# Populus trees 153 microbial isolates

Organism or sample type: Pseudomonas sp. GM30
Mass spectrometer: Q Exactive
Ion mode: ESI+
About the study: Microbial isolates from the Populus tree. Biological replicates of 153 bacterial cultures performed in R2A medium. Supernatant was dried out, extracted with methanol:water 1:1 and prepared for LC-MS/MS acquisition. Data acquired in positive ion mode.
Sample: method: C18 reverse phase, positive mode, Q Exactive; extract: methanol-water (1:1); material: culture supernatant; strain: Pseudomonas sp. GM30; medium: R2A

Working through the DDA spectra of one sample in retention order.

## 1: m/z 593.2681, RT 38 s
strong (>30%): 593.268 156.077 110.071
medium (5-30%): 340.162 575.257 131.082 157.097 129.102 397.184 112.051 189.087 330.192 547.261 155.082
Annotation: C25H37N8O9+; most likely C25H36N8O9 as [M+H]+. No structure assigned. Class: Polypeptides.
Assigned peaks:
- 593.268 C25H37N8O9+ precursor
- 575.257 C25H35N8O8+
- 547.261 C24H35N8O7+
- 397.184 C16H25N6O6+
- 189.087 C7H13N2O4+
- 157.097 C7H13N2O2+
- 156.077 C6H10N3O2+
- 155.082 C7H11N2O2+
- 131.082 C5H11N2O2+
- 129.102 C6H13N2O+
- 112.051 C4H6N3O+
- 110.071 C5H8N3+

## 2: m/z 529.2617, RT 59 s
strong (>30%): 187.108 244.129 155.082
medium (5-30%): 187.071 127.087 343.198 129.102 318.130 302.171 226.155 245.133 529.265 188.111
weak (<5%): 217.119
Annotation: C22H37N6O9+; most likely C22H36N6O9 as [M+H]+. No structure assigned. Class: Polypeptides.
Structure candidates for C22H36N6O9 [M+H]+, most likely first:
- CC(NC(=O)C1CCCN1C(=O)CNC(=O)C(NC(=O)C(CCC(=O)O)NC(=O)CN)C(C)C)C(=O)O (in silico): 14%
- not listed: 86%
Assigned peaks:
- 529.265 C22H37N6O9+ precursor
- 318.130 C12H20N3O7+
- 302.171 C13H24N3O5+
- 244.129 C10H18N3O4+
- 226.155 C11H20N3O2+
- 217.119 C9H17N2O4+
- 187.108 C8H15N2O3+
- 187.071 C7H11N2O4+
- 155.082 C7H11N2O2+
- 129.102 C6H13N2O+
- 127.087 C6H11N2O+

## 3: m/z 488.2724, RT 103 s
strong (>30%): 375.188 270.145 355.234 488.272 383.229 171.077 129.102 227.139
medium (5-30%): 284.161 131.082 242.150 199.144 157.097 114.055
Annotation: C21H38N5O8+; most likely C21H37N5O8 as [M+H]+. No structure assigned.
Assigned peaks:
- 488.272 C21H38N5O8+ precursor
- 383.229 C18H31N4O5+
- 375.188 C15H27N4O7+
- 284.161 C13H22N3O4+
- 270.145 C12H20N3O4+
- 242.150 C11H20N3O3+
- 227.139 C11H19N2O3+
- 199.144 C10H19N2O2+
- 171.077 C7H11N2O3+
- 157.097 C7H13N2O2+
- 131.082 C5H11N2O2+
- 129.102 C6H13N2O+
- 114.055 C5H8NO2+

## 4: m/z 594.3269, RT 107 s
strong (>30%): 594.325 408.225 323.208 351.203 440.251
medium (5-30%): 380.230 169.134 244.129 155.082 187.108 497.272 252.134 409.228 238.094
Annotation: C27H44N7O8+; most likely C27H43N7O8 as [M+H]+. No structure assigned. Class: Polypeptides.
Assigned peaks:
- 594.325 C27H44N7O8+ precursor
- 497.272 C22H37N6O7+
- 440.251 C20H34N5O6+
- 408.225 C19H30N5O5+
- 323.208 C16H27N4O3+
- 252.134 C12H18N3O3+
- 244.129 C10H18N3O4+
- 238.094 C9H12N5O3+
- 187.108 C8H15N2O3+
- 169.134 C9H17N2O+
- 155.082 C7H11N2O2+

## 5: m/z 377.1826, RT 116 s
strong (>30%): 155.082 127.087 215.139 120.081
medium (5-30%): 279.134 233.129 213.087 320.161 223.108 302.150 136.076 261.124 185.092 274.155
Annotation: C18H25N4O5+; most likely C18H24N4O5 as [M+H]+. No structure assigned.
Structure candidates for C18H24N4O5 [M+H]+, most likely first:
- NCC(=O)N1CCCC1C(=O)NC(Cc1ccccc1)C(=O)NCC(=O)O (in silico): 20%
- not listed: 80%
Assigned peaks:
- 320.161 C16H22N3O4+
- 302.150 C16H20N3O3+
- 279.134 C14H19N2O4+
- 274.155 C15H20N3O2+
- 261.124 C14H17N2O3+
- 233.129 C13H17N2O2+
- 223.108 C11H15N2O3+
- 215.139 C10H19N2O3+
- 213.087 C9H13N2O4+
- 185.092 C8H13N2O3+
- 155.082 C7H11N2O2+
- 136.076 C8H10NO+
- 127.087 C6H11N2O+
- 120.081 C8H10N+

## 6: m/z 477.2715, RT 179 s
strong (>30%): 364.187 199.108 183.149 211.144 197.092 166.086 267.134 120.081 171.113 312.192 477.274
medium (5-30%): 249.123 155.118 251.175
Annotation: C24H37N4O6+; most likely C24H36N4O6 as [M+H]+. No structure assigned. Class: Polypeptides.
Assigned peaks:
- 477.274 C24H37N4O6+ precursor
- 364.187 C18H26N3O5+
- 312.192 C15H26N3O4+
- 267.134 C13H19N2O4+
- 251.175 C14H23N2O2+
- 249.123 C13H17N2O3+
- 211.144 C11H19N2O2+
- 199.108 C9H15N2O3+
- 197.092 C9H13N2O3+
- 183.149 C10H19N2O+
- 171.113 C8H15N2O2+
- 166.086 C9H12NO2+
- 155.118 C8H15N2O+
- 120.081 C8H10N+

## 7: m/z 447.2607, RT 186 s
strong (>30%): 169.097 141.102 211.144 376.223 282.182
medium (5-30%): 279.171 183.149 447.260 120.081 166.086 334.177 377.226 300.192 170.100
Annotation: C23H35N4O5+; most likely C23H34N4O5 as [M+H]+. No structure assigned. Class: Polypeptides.
Structure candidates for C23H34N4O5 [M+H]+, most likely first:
- CC(C)CC(NC(=O)C1CCCN1C(=O)C(C)N)C(=O)NC(Cc1ccccc1)C(=O)O (in silico): 7%
- CCC(C)C(NC(=O)C1CCCN1C(=O)C(C)N)C(=O)NC(Cc1ccccc1)C(=O)O (in silico): 3%
- not listed: 90%
Assigned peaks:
- 447.260 C23H35N4O5+ precursor
- 376.223 C20H30N3O4+
- 334.177 C17H24N3O4+
- 300.192 C14H26N3O4+
- 282.182 C14H24N3O3+
- 279.171 C15H23N2O3+
- 211.144 C11H19N2O2+
- 183.149 C10H19N2O+
- 169.097 C8H13N2O2+
- 166.086 C9H12NO2+
- 141.102 C7H13N2O+
- 120.081 C8H10N+

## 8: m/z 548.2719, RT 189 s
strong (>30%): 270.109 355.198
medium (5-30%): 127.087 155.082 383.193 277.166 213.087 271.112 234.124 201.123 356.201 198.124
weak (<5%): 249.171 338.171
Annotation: C26H38N5O8+; most likely C26H37N5O8 as [M+H]+. No structure assigned. Class: Polypeptides.
Assigned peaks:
- 383.193 C17H27N4O6+
- 355.198 C16H27N4O5+
- 338.171 C16H24N3O5+
- 277.166 C14H21N4O2+
- 270.109 C11H16N3O5+
- 249.171 C13H21N4O+
- 234.124 C12H16N3O2+
- 213.087 C9H13N2O4+
- 201.123 C9H17N2O3+
- 198.124 C9H16N3O2+
- 155.082 C7H11N2O2+
- 127.087 C6H11N2O+

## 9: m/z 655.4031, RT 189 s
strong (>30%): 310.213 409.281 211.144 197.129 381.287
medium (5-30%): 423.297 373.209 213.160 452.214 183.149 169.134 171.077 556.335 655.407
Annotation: C31H55N6O9+; most likely C31H54N6O9 as [M+H]+. No structure assigned. Class: Carboxylic acids and derivatives.
Assigned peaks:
- 655.407 C31H55N6O9+ precursor
- 556.335 C26H46N5O8+
- 452.214 C20H30N5O7+
- 381.287 C20H37N4O3+
- 373.209 C16H29N4O6+
- 310.213 C16H28N3O3+
- 213.160 C11H21N2O2+
- 211.144 C11H19N2O2+
- 197.129 C10H17N2O2+
- 183.149 C10H19N2O+
- 171.077 C7H11N2O3+
- 169.134 C9H17N2O+

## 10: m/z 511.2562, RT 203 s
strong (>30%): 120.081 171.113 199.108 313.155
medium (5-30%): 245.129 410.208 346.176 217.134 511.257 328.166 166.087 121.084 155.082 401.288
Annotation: C27H35N4O6+; most likely C27H34N4O6 as [M+H]+. No structure assigned.
Structure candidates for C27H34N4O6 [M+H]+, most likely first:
- CC(O)C(N)C(=O)N1CCCC1C(=O)NC(Cc1ccccc1)C(=O)NC(Cc1ccccc1)C(=O)O (in silico): 19%
- not listed: 81%
Assigned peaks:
- 511.257 C27H35N4O6+ precursor
- 410.208 C23H28N3O4+
- 346.176 C18H24N3O4+
- 328.166 C18H22N3O3+
- 313.155 C18H21N2O3+
- 245.129 C14H17N2O2+
- 217.134 C13H17N2O+
- 199.108 C9H15N2O3+
- 171.113 C8H15N2O2+
- 166.087 C9H12NO2+
- 155.082 C7H11N2O2+
- 120.081 C8H10N+

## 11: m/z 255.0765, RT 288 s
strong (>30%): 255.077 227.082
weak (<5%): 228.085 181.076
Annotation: C14H11N2O3+; most likely C14H10N2O3 as [M+H]+. No structure assigned.
Structure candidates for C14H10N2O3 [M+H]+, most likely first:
- 9H-Pyrido(3,4-b)indole-3-carboxylic acid, 1-acetyl-, CC(=O)c1nc(C(=O)O)cc2c1[nH]c1ccccc12: 29%
- 5-methyl-4-oxo-1H-1,10-phenanthroline-2-carboxylic acid, Cc1cc2cccnc2c2[nH]c(C(=O)O)cc(=O)c12: 4%
- not listed: 67%
Assigned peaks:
- 255.077 C14H11N2O3+ precursor
- 227.082 C13H11N2O2+

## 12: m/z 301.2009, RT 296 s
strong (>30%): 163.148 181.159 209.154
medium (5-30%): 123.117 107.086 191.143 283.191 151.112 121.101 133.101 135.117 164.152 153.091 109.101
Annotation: C16H29O5+; most likely C16H28O5 as [M+H]+. No structure assigned.
Assigned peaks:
- 283.191 C16H27O4+
- 209.154 C13H21O2+
- 191.143 C13H19O+
- 181.159 C12H21O+
- 163.148 C12H19+
- 153.091 C9H13O2+
- 151.112 C10H15O+
- 135.117 C10H15+
- 133.101 C10H13+
- 123.117 C9H15+
- 121.101 C9H13+
- 109.101 C8H13+
- 107.086 C8H11+

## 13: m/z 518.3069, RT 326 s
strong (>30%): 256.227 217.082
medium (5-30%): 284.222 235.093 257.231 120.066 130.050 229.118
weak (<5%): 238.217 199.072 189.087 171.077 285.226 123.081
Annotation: C24H44N3O9+; most likely C24H43N3O9 as [M+H]+. No structure assigned.
Structure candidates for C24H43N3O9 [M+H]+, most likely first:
- CCCCCCCC(O)CC(=O)NC(C(=O)NC(CC(=O)O)C(=O)NC(C(=O)O)C(C)O)C(C)CC (in silico): 7%
- CCCCCCCC(O)CC(=O)NC(CC(C)C)C(=O)NC(CC(=O)O)C(=O)NC(C(=O)O)C(C)O (in silico): 3%
- not listed: 90%
Assigned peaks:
- 284.222 C16H30NO3+
- 256.227 C15H30NO2+
- 235.093 C8H15N2O6+
- 229.118 C10H17N2O4+
- 217.082 C8H13N2O5+
- 130.050 C5H8NO3+
- 120.066 C4H10NO3+

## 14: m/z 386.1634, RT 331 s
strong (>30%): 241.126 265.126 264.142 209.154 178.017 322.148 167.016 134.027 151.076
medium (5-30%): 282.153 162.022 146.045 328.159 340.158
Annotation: Ion formula probably C18H28NO6S+.
Assigned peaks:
- 340.158 C17H26NO4S+
- 328.159 C16H26NO4S+
- 322.148 C17H24NO3S+
- 282.153 C15H24NO2S+
- 265.126 C15H21O2S+
- 264.142 C15H22NOS+
- 241.126 C13H21O2S+
- 209.154 C13H21O2+
- 178.017 C5H8NO4S+
- 167.016 C8H7O2S+
- 162.022 C5H8NO3S+
- 151.076 C9H11O2+
- 146.045 C5H8NO4+
- 134.027 C4H8NO2S+

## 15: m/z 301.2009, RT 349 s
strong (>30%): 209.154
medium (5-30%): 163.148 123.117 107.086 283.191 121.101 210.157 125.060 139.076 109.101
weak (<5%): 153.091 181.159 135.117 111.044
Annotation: C16H29O5+; most likely C16H28O5 as [M+H]+. No structure assigned.
Assigned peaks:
- 283.191 C16H27O4+
- 209.154 C13H21O2+
- 181.159 C12H21O+
- 163.148 C12H19+
- 153.091 C9H13O2+
- 139.076 C8H11O2+
- 125.060 C7H9O2+
- 123.117 C9H15+
- 121.101 C9H13+
- 109.101 C8H13+
- 107.086 C8H11+

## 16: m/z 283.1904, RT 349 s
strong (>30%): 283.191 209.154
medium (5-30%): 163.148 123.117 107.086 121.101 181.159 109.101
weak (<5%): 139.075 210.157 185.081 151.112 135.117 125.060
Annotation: Composition C16H27O4+; not identified further.
Assigned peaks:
- 283.191 C16H27O4+ precursor
- 209.154 C13H21O2+
- 185.081 C9H13O4+
- 181.159 C12H21O+
- 163.148 C12H19+
- 151.112 C10H15O+
- 139.075 C8H11O2+
- 135.117 C10H15+
- 125.060 C7H9O2+
- 123.117 C9H15+
- 121.101 C9H13+
- 109.101 C8H13+
- 107.086 C8H11+

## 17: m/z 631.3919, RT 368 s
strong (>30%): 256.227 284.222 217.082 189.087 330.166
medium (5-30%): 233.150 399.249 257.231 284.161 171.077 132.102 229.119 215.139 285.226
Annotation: C30H55N4O10+; most likely C30H54N4O10 as [M+H]+. No structure assigned.
Assigned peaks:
- 399.249 C20H35N2O6+
- 330.166 C14H24N3O6+
- 284.222 C16H30NO3+
- 284.161 C13H22N3O4+
- 256.227 C15H30NO2+
- 233.150 C10H21N2O4+
- 229.119 C10H17N2O4+
- 217.082 C8H13N2O5+
- 215.139 C10H19N2O3+
- 189.087 C7H13N2O4+
- 171.077 C7H11N2O3+
- 132.102 C6H14NO2+

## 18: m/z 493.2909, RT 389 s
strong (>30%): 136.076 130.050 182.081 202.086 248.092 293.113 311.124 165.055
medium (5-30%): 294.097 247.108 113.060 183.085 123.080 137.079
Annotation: C26H41N2O7+; most likely C26H40N2O7 as [M+H]+. No structure assigned. Class: Carboxylic acids and derivatives.
Structure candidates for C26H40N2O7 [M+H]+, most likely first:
- CCCCCCCCCCCC(=O)NC(CCC(=O)NC(Cc1ccc(O)cc1)C(=O)O)C(=O)O (in silico): 22%
- not listed: 78%
Assigned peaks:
- 311.124 C14H19N2O6+
- 294.097 C14H16NO6+
- 293.113 C14H17N2O5+
- 248.092 C13H14NO4+
- 247.108 C13H15N2O3+
- 202.086 C12H12NO2+
- 182.081 C9H12NO3+
- 165.055 C9H9O3+
- 136.076 C8H10NO+
- 130.050 C5H8NO3+
- 123.080 C8H11O+
- 113.060 C6H9O2+

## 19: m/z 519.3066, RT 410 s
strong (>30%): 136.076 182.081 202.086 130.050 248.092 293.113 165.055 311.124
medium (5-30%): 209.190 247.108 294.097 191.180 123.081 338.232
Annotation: Composition C28H43N2O7+; not identified further.
Assigned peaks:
- 338.232 C19H32NO4+
- 311.124 C14H19N2O6+
- 294.097 C14H16NO6+
- 293.113 C14H17N2O5+
- 248.092 C13H14NO4+
- 247.108 C13H15N2O3+
- 209.190 C14H25O+
- 202.086 C12H12NO2+
- 191.180 C14H23+
- 182.081 C9H12NO3+
- 165.055 C9H9O3+
- 136.076 C8H10NO+
- 130.050 C5H8NO3+
- 123.081 C8H11O+

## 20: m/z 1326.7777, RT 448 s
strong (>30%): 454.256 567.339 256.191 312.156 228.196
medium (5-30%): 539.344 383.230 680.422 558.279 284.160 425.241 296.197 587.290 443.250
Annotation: Best formula C62H107N11O20 as [M+H]+; not identified further.
Assigned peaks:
- 296.197 C15H26N3O3+
- 284.160 C13H22N3O4+
- 256.191 C14H26NO3+
- 228.196 C13H26NO2+

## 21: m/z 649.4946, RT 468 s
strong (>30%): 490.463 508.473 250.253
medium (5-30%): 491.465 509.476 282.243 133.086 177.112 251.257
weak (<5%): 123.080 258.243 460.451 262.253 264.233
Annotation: C34H70N2O7P+; most likely C34H69N2O7P as [M+H]+. No structure assigned.
Assigned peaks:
- 508.473 C32H62NO3+
- 490.463 C32H60NO2+
- 282.243 C17H32NO2+
- 250.253 C17H32N+
- 123.080 C8H11O+

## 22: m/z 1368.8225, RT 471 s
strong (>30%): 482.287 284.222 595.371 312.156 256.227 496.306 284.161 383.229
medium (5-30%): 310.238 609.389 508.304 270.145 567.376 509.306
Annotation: C65H114N11O20+ fits the precursor and fragments; [M+H]+ of C65H113N11O20. Structure not assigned.
Assigned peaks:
- 312.156 C14H22N3O5+
- 310.238 C18H32NO3+
- 284.222 C16H30NO3+
- 284.161 C13H22N3O4+
- 270.145 C12H20N3O4+
- 256.227 C15H30NO2+

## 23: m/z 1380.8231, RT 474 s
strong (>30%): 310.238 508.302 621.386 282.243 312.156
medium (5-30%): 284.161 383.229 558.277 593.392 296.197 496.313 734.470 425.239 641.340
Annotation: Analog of Arthrofactin (CCCCCCCC1CC(=O)NC(CC(C)C)C(=O)NC(CC(=O)O)C(=O)NC(C(C)O)C(=O)NC(CC(C)C)C(=O)NC(CC(C)C)C(=O)NC(CO)C(=O)NC(CC(C)C)C(=O)NC(CO)C(=O)NC(C(C)CC)C(=O)NC(C(C)CC)C(=O)NC(CC(=O)O)C(=O)O1); mass difference +26.0157, +C2H2. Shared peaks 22, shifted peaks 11. So [M+H]+ of C66H113N11O20. Reads as C2H2 more (two carbons and a double bond). The link is tentative.
Assigned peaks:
- 312.156 C14H22N3O5+
- 310.238 C18H32NO3+
- 296.197 C15H26N3O3+
- 284.161 C13H22N3O4+
- 282.243 C17H32NO2+

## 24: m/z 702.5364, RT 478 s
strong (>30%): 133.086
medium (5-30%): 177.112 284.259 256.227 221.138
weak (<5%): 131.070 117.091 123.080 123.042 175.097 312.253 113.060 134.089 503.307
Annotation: C35H76NO12+; most likely C35H72O12 as [M+NH4]+. No structure assigned.
Structure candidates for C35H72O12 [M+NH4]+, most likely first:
- CCCCCCCCCCCCCOCCOCCOCCOCCOCCOCCOCCOCCOCCOCCOCCO: 26%
- CC(C)CCCCCCCCCCOCCOCCOCCOCCOCCOCCOCCOCCOCCOCCOCCO: 11%
- not listed: 63%
Assigned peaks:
- 284.259 C17H34NO2+
- 256.227 C15H30NO2+
- 221.138 C10H21O5+
- 177.112 C8H17O4+
- 133.086 C6H13O3+
- 131.070 C6H11O3+

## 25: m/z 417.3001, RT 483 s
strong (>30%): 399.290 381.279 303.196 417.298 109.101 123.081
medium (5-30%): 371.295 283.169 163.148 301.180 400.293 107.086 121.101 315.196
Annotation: The ion is best explained as C26H41O4+.
Assigned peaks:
- 417.298 C26H41O4+ precursor
- 399.290 C26H39O3+
- 381.279 C26H37O2+
- 371.295 C25H39O2+
- 315.196 C20H27O3+
- 303.196 C19H27O3+
- 301.180 C19H25O3+
- 163.148 C12H19+
- 123.081 C8H11O+
- 121.101 C9H13+
- 109.101 C8H13+
- 107.086 C8H11+

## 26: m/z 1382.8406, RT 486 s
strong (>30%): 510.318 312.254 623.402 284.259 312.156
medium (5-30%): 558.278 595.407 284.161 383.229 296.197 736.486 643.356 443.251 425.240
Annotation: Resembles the [M+H]+ spectrum of Arthrofactin (CCCCCCCC1CC(=O)NC(CC(C)C)C(=O)NC(CC(=O)O)C(=O)NC(C(C)O)C(=O)NC(CC(C)C)C(=O)NC(CC(C)C)C(=O)NC(CO)C(=O)NC(CC(C)C)C(=O)NC(CO)C(=O)NC(C(C)CC)C(=O)NC(C(C)CC)C(=O)NC(CC(=O)O)C(=O)O1, m/z 1354.8080); the precursor differs by +C2H4. (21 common, 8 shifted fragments) Likely C66H115N11O20, observed as [M+H]+. The link is tentative.
Assigned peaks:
- 312.254 C18H34NO3+
- 296.197 C15H26N3O3+
- 284.259 C17H34NO2+
- 284.161 C13H22N3O4+
